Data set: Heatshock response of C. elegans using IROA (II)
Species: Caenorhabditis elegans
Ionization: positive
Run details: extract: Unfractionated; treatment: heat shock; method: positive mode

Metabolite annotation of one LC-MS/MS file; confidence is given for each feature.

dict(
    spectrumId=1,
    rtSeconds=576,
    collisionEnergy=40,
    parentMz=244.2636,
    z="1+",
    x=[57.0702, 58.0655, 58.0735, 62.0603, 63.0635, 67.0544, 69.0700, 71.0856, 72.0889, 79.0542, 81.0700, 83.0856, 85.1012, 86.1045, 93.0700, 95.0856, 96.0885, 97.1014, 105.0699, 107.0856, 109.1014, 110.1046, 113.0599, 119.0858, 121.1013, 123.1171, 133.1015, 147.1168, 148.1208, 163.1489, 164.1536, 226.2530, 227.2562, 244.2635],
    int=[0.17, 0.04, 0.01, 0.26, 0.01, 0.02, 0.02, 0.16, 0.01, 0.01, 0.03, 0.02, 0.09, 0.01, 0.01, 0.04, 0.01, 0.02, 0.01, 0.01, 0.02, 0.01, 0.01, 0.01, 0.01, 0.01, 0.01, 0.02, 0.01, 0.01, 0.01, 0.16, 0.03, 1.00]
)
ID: Ion formula C15H34NO+; adduct and structure open.
Peaks: 57.0702 = C4H9+; 58.0655 = C3H8N+; 62.0603 = C2H8NO+; 67.0544 = C5H7+; 69.0700 = C5H9+; 71.0856 = C5H11+; 81.0700 = C6H9+; 83.0856 = C6H11+; 85.1012 = C6H13+; 95.0856 = C7H11+; 97.1014 = C7H13+; 109.1014 = C8H13+; 226.2530 = C15H32N+ loss of H2O; 244.2635 = precursor

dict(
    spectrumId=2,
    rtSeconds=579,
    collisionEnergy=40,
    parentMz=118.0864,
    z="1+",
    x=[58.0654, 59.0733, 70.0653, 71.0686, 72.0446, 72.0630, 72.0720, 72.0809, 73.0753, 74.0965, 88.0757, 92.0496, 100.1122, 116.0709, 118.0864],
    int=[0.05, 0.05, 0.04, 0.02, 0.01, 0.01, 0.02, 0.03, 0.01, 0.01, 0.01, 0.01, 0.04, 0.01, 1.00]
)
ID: Ion formula C5H12NO2+; adduct and structure open. Class: Carboxylic acids and derivatives.
Peaks: 58.0654 = C3H8N+ loss of C2H4O2; 70.0653 = C4H8N+ loss of CH4O2; 72.0446 = C3H6NO+ loss of C2H6O; 72.0809 = C4H10N+ loss of CH2O2; 74.0965 = C4H12N+ loss of CO2; 88.0757 = C4H10NO+ loss of CH2O; 118.0864 = precursor

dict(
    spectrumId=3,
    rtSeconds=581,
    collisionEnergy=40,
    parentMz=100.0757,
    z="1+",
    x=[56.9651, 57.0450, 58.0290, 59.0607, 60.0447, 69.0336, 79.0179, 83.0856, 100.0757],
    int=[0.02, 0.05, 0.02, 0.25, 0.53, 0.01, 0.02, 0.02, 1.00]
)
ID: Ion formula C5H10NO+; adduct and structure open.
Peaks: 60.0447 = C2H6NO+ loss of C3H4; 100.0757 = precursor

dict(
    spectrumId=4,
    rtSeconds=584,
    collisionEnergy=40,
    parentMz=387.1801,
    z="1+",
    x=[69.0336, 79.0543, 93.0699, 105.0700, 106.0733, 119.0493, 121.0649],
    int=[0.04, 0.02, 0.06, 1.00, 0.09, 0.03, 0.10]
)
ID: Ion formula C22H27O6+; adduct and structure open.
Peaks: 69.0336 = C4H5O+; 93.0699 = C7H9+; 105.0700 = C8H9+; 121.0649 = C8H9O+

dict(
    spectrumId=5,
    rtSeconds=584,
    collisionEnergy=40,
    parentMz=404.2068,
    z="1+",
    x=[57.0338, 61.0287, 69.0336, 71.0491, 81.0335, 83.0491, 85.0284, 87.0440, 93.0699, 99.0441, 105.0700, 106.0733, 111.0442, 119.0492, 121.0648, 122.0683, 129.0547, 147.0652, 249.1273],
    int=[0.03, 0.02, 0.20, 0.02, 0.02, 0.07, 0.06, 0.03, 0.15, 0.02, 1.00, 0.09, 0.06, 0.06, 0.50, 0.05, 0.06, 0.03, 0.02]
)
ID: Ion formula C22H30NO6+; adduct and structure open.
Peaks: 69.0336 = C4H5O+; 83.0491 = C5H7O+; 85.0284 = C4H5O2+; 93.0699 = C7H9+; 105.0700 = C8H9+; 111.0442 = C6H7O2+; 119.0492 = C8H7O+; 121.0648 = C8H9O+; 129.0547 = C6H9O3+

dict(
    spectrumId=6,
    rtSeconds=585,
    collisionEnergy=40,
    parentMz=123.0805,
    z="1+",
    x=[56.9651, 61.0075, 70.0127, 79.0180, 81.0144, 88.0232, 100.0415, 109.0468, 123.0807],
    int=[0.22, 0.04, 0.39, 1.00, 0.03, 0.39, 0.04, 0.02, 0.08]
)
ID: Ion C8H11O+, likely [M+H]+ of C8H10O; structure open.
Peaks: 79.0180 = C5H3O+ loss of C3H8; 123.0807 = precursor

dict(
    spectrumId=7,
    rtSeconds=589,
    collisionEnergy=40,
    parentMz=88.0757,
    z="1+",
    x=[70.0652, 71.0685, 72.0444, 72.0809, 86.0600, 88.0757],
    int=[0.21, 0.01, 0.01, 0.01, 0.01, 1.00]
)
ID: Ion formula C4H10NO+; adduct and structure open.
Peaks: 70.0652 = C4H8N+ loss of H2O; 88.0757 = precursor

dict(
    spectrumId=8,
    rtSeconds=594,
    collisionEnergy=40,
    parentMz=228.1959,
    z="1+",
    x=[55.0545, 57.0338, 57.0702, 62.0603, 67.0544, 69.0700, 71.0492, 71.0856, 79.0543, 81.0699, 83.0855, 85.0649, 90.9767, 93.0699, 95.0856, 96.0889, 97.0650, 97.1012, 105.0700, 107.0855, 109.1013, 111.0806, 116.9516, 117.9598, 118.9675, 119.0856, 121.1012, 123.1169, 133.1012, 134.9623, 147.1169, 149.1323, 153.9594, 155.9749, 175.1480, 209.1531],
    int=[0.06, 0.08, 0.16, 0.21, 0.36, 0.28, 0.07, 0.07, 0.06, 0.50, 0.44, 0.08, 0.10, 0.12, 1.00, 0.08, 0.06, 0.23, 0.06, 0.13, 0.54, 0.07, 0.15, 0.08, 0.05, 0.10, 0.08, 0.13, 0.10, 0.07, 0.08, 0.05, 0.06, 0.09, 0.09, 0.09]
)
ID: Ion formula C13H26NO2+; adduct and structure open. Class: Fatty Acyls.
Peaks: 55.0545 = C4H7+; 57.0338 = C3H5O+; 57.0702 = C4H9+; 62.0603 = C2H8NO+; 67.0544 = C5H7+; 69.0700 = C5H9+; 71.0492 = C4H7O+; 71.0856 = C5H11+; 79.0543 = C6H7+; 81.0699 = C6H9+; 83.0855 = C6H11+; 85.0649 = C5H9O+; 93.0699 = C7H9+; 95.0856 = C7H11+; 97.0650 = C6H9O+; 97.1012 = C7H13+; 105.0700 = C8H9+; 107.0855 = C8H11+; 109.1013 = C8H13+; 111.0806 = C7H11O+; 119.0856 = C9H11+; 121.1012 = C9H13+; 123.1169 = C9H15+; 133.1012 = C10H13+ loss of C3H13NO2; 147.1169 = C11H15+ loss of C2H11NO2; 149.1323 = C11H17+ loss of C2H9NO2; 175.1480 = C13H19+ loss of 2 H2O + NH3
